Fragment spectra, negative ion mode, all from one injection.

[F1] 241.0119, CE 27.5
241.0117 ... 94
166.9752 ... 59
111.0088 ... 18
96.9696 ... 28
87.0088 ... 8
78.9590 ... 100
Ion formula C6H10O8P-; adduct and structure open. (p = 1.00).
Fragment ions: 241.0117 precursor | 166.9752 C3H4O6P- loss of C3H6O2 | 111.0088 C5H3O3- | 96.9696 H2O4P- | 87.0088 C3H3O3- | 78.9590 O3P-

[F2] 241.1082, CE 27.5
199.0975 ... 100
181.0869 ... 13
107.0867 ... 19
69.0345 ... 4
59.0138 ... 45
Ion formula C12H17O5-; adduct and structure open. (p = 1.00).
Fragment ions: 199.0975 C10H15O4- loss of C2H2O | 181.0869 C10H13O3- loss of C2H4O2 | 107.0867 C8H11- | 69.0345 C4H5O- | 59.0138 C2H3O2-

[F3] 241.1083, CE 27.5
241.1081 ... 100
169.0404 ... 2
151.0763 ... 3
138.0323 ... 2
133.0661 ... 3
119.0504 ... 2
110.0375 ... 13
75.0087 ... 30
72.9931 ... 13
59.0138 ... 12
Ion C12H17O5-, likely [M-H]- of C12H18O5; structure open. (p = 0.84).
Fragment ions: 241.1081 precursor | 151.0763 C9H11O2- loss of C3H6O3 | 133.0661 C9H9O- | 119.0504 C8H7O- | 110.0375 C6H6O2-• | 75.0087 C2H3O3- | 72.9931 C2HO3- | 59.0138 C2H3O2-

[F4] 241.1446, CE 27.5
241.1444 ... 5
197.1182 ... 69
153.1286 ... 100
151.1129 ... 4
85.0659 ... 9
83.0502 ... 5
Ion C13H21O4-, likely [M-H]- of C13H22O4; structure open. (p = 0.98).
Fragment ions: 241.1444 precursor | 197.1182 C11H17O3- loss of C2H4O | 153.1286 C10H17O- loss of C3H4O3 | 151.1129 C10H15O- loss of C3H6O3 | 85.0659 C5H9O- | 83.0502 C5H7O-

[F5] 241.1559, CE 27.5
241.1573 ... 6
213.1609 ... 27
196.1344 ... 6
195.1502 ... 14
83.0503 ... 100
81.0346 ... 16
Ion formula C12H21N2O3-; adduct and structure open. (p = 0.99).
Fragment ions: 241.1573 precursor | 213.1609 C11H21N2O2- loss of CO | 196.1344 C11H18NO2- loss of CH3NO | 195.1502 C11H19N2O- loss of CH2O2 | 83.0503 C5H7O- | 81.0346 C5H5O-

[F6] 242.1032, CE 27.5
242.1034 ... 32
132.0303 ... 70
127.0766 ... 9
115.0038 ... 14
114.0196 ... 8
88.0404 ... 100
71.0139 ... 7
Ion C11H16NO5-, likely [M-H]- of C11H17NO5; structure open. (p = 0.99).
Fragment ions: 242.1034 precursor | 132.0303 C4H6NO4- | 127.0766 C7H11O2- | 115.0038 C4H3O4- | 114.0196 C4H4NO3- | 88.0404 C3H6NO2- | 71.0139 C3H3O2-
Chance of each structure for C11H17NO5 [M-H]-: CCCC=CCC(=O)NC(CC(=O)O)C(=O)O (in silico): 15% | none of these: 85%

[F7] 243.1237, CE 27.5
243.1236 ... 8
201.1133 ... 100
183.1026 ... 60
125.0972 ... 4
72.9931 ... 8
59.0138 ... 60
Ion formula C12H19O5-; adduct and structure open. (p = 1.00).
Fragment ions: 243.1236 precursor | 201.1133 C10H17O4- loss of C2H2O | 183.1026 C10H15O3- loss of C2H4O2 | 125.0972 C8H13O- | 72.9931 C2HO3- | 59.0138 C2H3O2-

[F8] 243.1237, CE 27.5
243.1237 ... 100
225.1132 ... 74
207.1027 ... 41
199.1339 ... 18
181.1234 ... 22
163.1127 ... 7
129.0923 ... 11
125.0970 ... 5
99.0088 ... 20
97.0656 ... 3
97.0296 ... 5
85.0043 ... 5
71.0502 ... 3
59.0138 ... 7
Neutral formula C12H20O5 ([M-H]-); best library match 4-Oxododecanedioic acid, SMILES O=C(O)CCCCCCCC(=O)CCC(=O)O. Regioisomers cannot be ruled out by MS2.
Fragment ions: 243.1237 precursor | 225.1132 C12H17O4- loss of H2O | 207.1027 C12H15O3- loss of 2 H2O | 199.1339 C11H19O3- loss of CO2 | 181.1234 C11H17O2- loss of CH2O3 | 163.1127 C11H15O- loss of CH4O4 | 125.0970 C8H13O- | 99.0088 C4H3O3- (*C(=O)CCC(=O)O) | 97.0656 C6H9O- | 97.0296 C5H5O2- | 71.0502 C4H7O- | 59.0138 C2H3O2- acetate or sugar cross-ring ion

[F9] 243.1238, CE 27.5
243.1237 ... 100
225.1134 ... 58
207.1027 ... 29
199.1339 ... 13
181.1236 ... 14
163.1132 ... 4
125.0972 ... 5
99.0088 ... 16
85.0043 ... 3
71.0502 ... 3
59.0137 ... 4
Putatively 4-Oxododecanedioic acid (C12H20O5, [M-H]-): O=C(O)CCCCCCCC(=O)CCC(=O)O.
Fragment ions: 243.1237 precursor | 225.1134 C12H17O4- loss of H2O | 207.1027 C12H15O3- loss of 2 H2O | 199.1339 C11H19O3- loss of CO2 | 181.1236 C11H17O2- loss of CH2O3 | 163.1132 C11H15O- loss of CH4O4 | 125.0972 C8H13O- | 99.0088 C4H3O3- (*C(=O)CCC(=O)O) | 71.0502 C4H7O- | 59.0137 C2H3O2- acetate or sugar cross-ring ion

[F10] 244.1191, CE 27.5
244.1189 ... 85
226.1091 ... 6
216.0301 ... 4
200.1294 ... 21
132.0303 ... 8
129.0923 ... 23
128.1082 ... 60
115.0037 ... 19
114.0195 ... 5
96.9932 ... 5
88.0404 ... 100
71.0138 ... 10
Ion C11H18NO5-, likely [M-H]- of C11H19NO5; structure open. (p = 1.00).
Fragment ions: 244.1189 precursor | 226.1091 C11H16NO4- loss of H2O | 200.1294 C10H18NO3- loss of CO2 | 132.0303 C4H6NO4- | 129.0923 C7H13O2- | 128.1082 C7H14NO- | 115.0037 C4H3O4- | 114.0195 C4H4NO3- | 96.9932 C4HO3- | 88.0404 C3H6NO2- | 71.0138 C3H3O2-

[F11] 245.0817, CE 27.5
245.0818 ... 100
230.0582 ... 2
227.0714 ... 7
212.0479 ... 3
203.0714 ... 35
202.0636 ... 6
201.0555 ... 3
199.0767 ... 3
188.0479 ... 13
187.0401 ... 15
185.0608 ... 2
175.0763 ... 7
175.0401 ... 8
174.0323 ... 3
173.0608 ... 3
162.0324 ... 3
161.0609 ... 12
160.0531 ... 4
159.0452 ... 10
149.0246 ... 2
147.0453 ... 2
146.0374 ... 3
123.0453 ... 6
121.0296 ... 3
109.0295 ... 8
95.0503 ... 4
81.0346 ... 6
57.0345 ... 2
Ion formula C14H13O4-; adduct and structure open. (p = 1.00).
Fragment ions: 245.0818 precursor | 227.0714 C14H11O3- loss of H2O | 203.0714 C12H11O3- loss of C2H2O | 202.0636 C12H10O3-• | 201.0555 C12H9O3- loss of C2H4O | 199.0767 C13H11O2- loss of CH2O2 | 188.0479 C11H8O3-• | 187.0401 C11H7O3- loss of C3H6O | 185.0608 C12H9O2- loss of C2H4O2 | 175.0763 C11H11O2- loss of C3H2O2 | 175.0401 C10H7O3- loss of C4H6O | 173.0608 C11H9O2- loss of C3H4O2 | 161.0609 C10H9O2- loss of C4H4O2 | 160.0531 C10H8O2-• | 159.0452 C10H7O2- loss of C4H6O2 | 149.0246 C8H5O3- loss of C6H8O | 147.0453 C9H7O2- loss of C5H6O2 | 123.0453 C7H7O2- | 121.0296 C7H5O2- | 109.0295 C6H5O2- | 95.0503 C6H7O- | 81.0346 C5H5O- | 57.0345 C3H5O-

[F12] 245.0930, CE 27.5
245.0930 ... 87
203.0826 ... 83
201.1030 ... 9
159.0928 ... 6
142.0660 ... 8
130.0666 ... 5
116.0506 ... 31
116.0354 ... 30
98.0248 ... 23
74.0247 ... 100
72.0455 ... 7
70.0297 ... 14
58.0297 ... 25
C13H14N2O3, seen as [M-H]-. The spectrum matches N-Acetyltryptophan, CC(=O)NC(Cc1c[nH]c2ccccc12)C(=O)O (MSI level 2). Compound class: Organic acids and derivatives > Carboxylic acids and derivatives.
Fragment ions: 245.0930 precursor | 203.0826 C11H11N2O2- loss of C2H2O | 201.1030 C12H13N2O- loss of CO2 | 159.0928 C10H11N2- loss of C3H2O3 | 142.0660 C10H8N- | 130.0666 C9H8N- (*Cc1c[nH]c2ccccc12) | 116.0506 C8H6N- (*c1c[nH]c2ccccc12) | 116.0354 C4H6NO3- (*C(NC(C)=O)C(=O)O) | 98.0248 C4H4NO2- | 74.0247 C2H4NO2- glycinate | 72.0455 C3H6NO- | 70.0297 C3H4NO- | 58.0297 C2H4NO-

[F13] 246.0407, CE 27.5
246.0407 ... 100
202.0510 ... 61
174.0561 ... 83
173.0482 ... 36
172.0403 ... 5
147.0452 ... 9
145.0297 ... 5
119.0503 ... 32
Ion C12H8NO5-, likely [M-H]- of C12H9NO5; structure open. (p = 0.98).
Fragment ions: 246.0407 precursor | 202.0510 C11H8NO3- loss of CO2 | 174.0561 C10H8NO2- loss of C2O3 | 173.0482 C10H7NO2-• | 172.0403 C10H6NO2- loss of C2H2O3 | 147.0452 C9H7O2- loss of C3HNO3 | 145.0297 C9H5O2-

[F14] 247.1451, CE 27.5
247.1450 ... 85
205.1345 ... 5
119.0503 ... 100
Ion C14H19N2O2-, likely [M-H]- of C14H20N2O2; structure open. Class: Cinnamic acids and derivatives. (p = 0.97).
Fragment ions: 247.1450 precursor | 205.1345 C12H17N2O- loss of C2H2O | 119.0503 C8H7O-
Chance of each structure for C14H20N2O2 [M-H]-: Coumaroylcadaverine, NCCCCCNC(=O)C=Cc1ccc(O)cc1: 35% | none of these: 65%

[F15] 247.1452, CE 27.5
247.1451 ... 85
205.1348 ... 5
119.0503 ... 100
Ion C14H19N2O2-, likely [M-H]- of C14H20N2O2; structure open. Class: Cinnamic acids and derivatives. (p = 0.98).
Fragment ions: 247.1451 precursor | 205.1348 C12H17N2O- loss of C2H2O | 119.0503 C8H7O-
Chance of each structure for C14H20N2O2 [M-H]-: Coumaroylcadaverine, NCCCCCNC(=O)C=Cc1ccc(O)cc1: 35% | none of these: 65%

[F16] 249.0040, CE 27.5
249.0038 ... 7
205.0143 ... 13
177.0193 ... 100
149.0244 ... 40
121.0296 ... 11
Ion C11H5O7-, likely [M-H]- of C11H6O7; structure open. (p = 0.94).
Fragment ions: 249.0038 precursor | 177.0193 C9H5O4- loss of C2O3 | 149.0244 C8H5O3- loss of C3O4
Chance of each structure for C11H6O7 [M-H]-: (3,4-dihydroxy-5,8-dioxonaphthalen-2-yl) hydrogen carbonate, O=C(O)Oc1cc2c(c(O)c1O)C(=O)C=CC2=O: 12% | (5,8-dihydroxy-3,4-dioxonaphthalen-1-yl) hydrogen carbonate, O=C(O)OC1=CC(=O)C(=O)c2c(O)ccc(O)c21: 7% | none of these: 81%

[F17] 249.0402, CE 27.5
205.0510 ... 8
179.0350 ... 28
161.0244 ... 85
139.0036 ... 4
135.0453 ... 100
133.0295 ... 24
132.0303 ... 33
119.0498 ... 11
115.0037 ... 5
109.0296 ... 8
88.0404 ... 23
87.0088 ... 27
Ion C12H9O6-, likely [M-H]- of C12H10O6; structure open. Class: Cinnamic acids and derivatives. (p = 0.98).
Fragment ions: 205.0510 C11H9O4- loss of CO2 | 179.0350 C9H7O4- loss of C3H2O2 | 161.0244 C9H5O3- loss of C3H4O3 | 135.0453 C8H7O2- | 133.0295 C8H5O2- | 119.0498 C8H7O- | 115.0037 C4H3O4- | 109.0296 C6H5O2- | 87.0088 C3H3O3-
Chance of each structure for C12H10O6 [M-H]-: O=C(C=Cc1ccc(O)c(O)c1)C=C(O)C(=O)O: 7% | [(E)-3-(3,4-dihydroxyphenyl)prop-2-enoyl] 2-oxopropanoate, CC(=O)C(=O)OC(=O)C=Cc1ccc(O)c(O)c1: 3% | none of these: 90%

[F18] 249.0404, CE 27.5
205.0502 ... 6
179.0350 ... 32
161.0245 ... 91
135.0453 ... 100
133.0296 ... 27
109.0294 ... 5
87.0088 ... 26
Ion C12H9O6-, likely [M-H]- of C12H10O6; structure open. Class: Cinnamic acids and derivatives. (p = 0.99).
Fragment ions: 205.0502 C11H9O4- loss of CO2 | 179.0350 C9H7O4- loss of C3H2O2 | 161.0245 C9H5O3- loss of C3H4O3 | 135.0453 C8H7O2- | 133.0296 C8H5O2- | 109.0294 C6H5O2- | 87.0088 C3H3O3-
Chance of each structure for C12H10O6 [M-H]-: O=C(C=Cc1ccc(O)c(O)c1)C=C(O)C(=O)O: 7% | [(E)-3-(3,4-dihydroxyphenyl)prop-2-enoyl] 2-oxopropanoate, CC(=O)C(=O)OC(=O)C=Cc1ccc(O)c(O)c1: 3% | none of these: 90%

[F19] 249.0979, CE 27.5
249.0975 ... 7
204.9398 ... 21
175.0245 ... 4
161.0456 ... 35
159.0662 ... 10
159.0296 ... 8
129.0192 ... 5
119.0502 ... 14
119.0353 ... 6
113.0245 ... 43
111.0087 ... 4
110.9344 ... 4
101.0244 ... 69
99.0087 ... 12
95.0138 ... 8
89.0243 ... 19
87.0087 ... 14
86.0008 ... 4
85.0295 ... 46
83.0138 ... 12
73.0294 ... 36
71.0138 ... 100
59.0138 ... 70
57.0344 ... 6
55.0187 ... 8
Ion C10H17O7-, likely [M-H]- of C10H18O7; structure open. (p = 0.98).
Fragment ions: 249.0975 precursor | 175.0245 C6H7O6- loss of C4H10O | 161.0456 C6H9O5- loss of C4H8O2 | 159.0662 C7H11O4- loss of C3H6O3 | 159.0296 C6H7O5- loss of C4H10O2 | 129.0192 C5H5O4- | 119.0502 C8H7O- | 119.0353 C4H7O4- | 113.0245 C5H5O3- | 111.0087 C5H3O3- | 101.0244 C4H5O3- | 99.0087 C4H3O3- | 95.0138 C5H3O2- | 89.0243 C3H5O3- | 87.0087 C3H3O3- | 85.0295 C4H5O2- | 83.0138 C4H3O2- | 73.0294 C3H5O2- | 71.0138 C3H3O2- | 59.0138 C2H3O2- | 57.0344 C3H5O- | 55.0187 C3H3O-

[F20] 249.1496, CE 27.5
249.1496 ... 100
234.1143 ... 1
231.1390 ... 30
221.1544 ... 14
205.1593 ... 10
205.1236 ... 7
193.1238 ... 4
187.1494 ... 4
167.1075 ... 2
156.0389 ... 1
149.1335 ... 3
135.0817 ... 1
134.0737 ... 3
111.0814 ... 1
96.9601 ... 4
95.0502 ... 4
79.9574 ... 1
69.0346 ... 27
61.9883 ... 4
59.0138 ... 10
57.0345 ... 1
Ion formula C15H21O3-; adduct and structure open. Class: Fatty Acyls. (p = 1.00).
Fragment ions: 249.1496 precursor | 231.1390 C15H19O2- loss of H2O | 221.1544 C14H21O2- loss of CO | 205.1593 C14H21O- loss of CO2 | 205.1236 C13H17O2- loss of C2H4O | 193.1238 C12H17O2- loss of C3H4O | 187.1494 C14H19- loss of CH2O3 | 167.1075 C10H15O2- loss of C5H6O | 149.1335 C11H17- | 135.0817 C9H11O- | 134.0737 C9H10O-• | 111.0814 C7H11O- | 95.0502 C6H7O- | 69.0346 C4H5O- | 59.0138 C2H3O2- | 57.0345 C3H5O-

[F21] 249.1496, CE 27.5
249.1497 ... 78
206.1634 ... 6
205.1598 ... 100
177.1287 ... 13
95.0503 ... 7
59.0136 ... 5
Ion formula C15H21O3-; adduct and structure open. (p = 1.00).
Fragment ions: 249.1497 precursor | 205.1598 C14H21O- loss of CO2 | 177.1287 C12H17O- loss of C3H4O2 | 95.0503 C6H7O- | 59.0136 C2H3O2-

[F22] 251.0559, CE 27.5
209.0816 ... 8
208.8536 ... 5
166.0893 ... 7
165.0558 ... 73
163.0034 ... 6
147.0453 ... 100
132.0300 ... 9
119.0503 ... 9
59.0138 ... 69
Ion C12H11O6-, likely [M-H]- of C12H12O6; structure open. (p = 0.98).
Fragment ions: 165.0558 C9H9O3- loss of C3H2O3 | 147.0453 C9H7O2- | 119.0503 C8H7O- | 59.0138 C2H3O2-

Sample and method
Organism listed for the study: Sagittaria trifolia
Mass spectrometer: Q Exactive
Dataset: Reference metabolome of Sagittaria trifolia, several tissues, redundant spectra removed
